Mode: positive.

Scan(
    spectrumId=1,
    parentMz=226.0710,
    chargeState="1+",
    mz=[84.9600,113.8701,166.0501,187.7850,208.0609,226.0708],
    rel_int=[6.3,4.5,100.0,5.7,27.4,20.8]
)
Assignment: Ion C10H12NO5+, likely [M+H]+ of C10H11NO5; structure open. Observed at 319 s.
Peak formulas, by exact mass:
  226.0708 C10H12NO5+ precursor
  208.0609 C10H10NO4+
  166.0501 C8H8NO3+
Structure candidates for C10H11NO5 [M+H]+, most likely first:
  O=C(O)CCNc1cc(C(=O)O)ccc1O (in silico) 0.20
  other 0.80

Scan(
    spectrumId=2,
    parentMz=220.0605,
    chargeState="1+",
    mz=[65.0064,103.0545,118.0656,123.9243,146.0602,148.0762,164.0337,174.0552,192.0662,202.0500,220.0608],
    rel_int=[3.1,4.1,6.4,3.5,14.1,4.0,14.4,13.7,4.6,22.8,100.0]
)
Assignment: Ion formula C11H10NO4+; adduct and structure open. Observed at 345 s.
Peak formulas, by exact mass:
  220.0608 C11H10NO4+ precursor
  202.0500 C11H8NO3+
  192.0662 C10H10NO3+
  174.0552 C10H8NO2+
  164.0337 C8H6NO3+
  148.0762 C9H10NO+
  146.0602 C9H8NO+
  118.0656 C8H8N+
  103.0545 C8H7+

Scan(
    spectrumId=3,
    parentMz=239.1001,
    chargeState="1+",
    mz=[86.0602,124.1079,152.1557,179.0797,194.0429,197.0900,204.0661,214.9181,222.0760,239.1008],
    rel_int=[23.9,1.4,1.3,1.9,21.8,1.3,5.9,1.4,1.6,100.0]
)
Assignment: Ion C9H16N2NaO4+, likely [M+Na]+ of C9H16N2O4; structure open. Class: Carboxylic acids and derivatives. This ion alone may not settle the call. Observed at 280 s.
Peak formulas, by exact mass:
  239.1008 C9H16N2NaO4+ precursor
  197.0900 C7H14N2NaO3+
  194.0429 C7H9NNaO4+
  179.0797 C7H12N2NaO2+
  86.0602 C4H8NO+

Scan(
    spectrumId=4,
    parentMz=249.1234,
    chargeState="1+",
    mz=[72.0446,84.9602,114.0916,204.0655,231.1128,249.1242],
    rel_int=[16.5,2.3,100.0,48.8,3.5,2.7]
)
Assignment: Tentative composition C13H17N2O3+. Observed at 347 s.
Peak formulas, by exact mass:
  249.1242 C13H17N2O3+ precursor
  204.0655 C11H10NO3+
  114.0916 C6H12NO+
  72.0446 C3H6NO+

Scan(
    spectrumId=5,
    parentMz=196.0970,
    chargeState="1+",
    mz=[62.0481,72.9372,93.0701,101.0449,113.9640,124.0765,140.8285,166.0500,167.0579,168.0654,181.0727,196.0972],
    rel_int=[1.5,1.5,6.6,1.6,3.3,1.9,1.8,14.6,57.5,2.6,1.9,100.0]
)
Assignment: Ion C10H14NO3+, likely [M+H]+ of C10H13NO3; structure open. Class: Benzene and substituted derivatives. Observed at 279 s.
Peak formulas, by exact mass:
  196.0972 C10H14NO3+ precursor
  168.0654 C8H10NO3+
  167.0579 C8H9NO3+•
  166.0500 C8H8NO3+
  93.0701 C7H9+
Structure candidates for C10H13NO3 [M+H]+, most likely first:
  3-(ethylamino)-4-methoxybenzoic acid, CCNc1cc(C(=O)O)ccc1OC 0.07
  4-hydroxy-3-(propylamino)benzoic acid, CCCNc1cc(C(=O)O)ccc1O 0.07
  other 0.86

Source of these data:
Species: Camellia sinensis
Mass spectrometer: Thermo Q-Exactive Focus
Time: 1 years storage
Material: dark tea leaves
Treatment: Hezhou rice pudding tea
Factory: Guangxi Hezhou Tianzhou Tea Industry Co. Ltd
Study: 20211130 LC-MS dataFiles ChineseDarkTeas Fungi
Keywords: Chinese dark teas, fungi
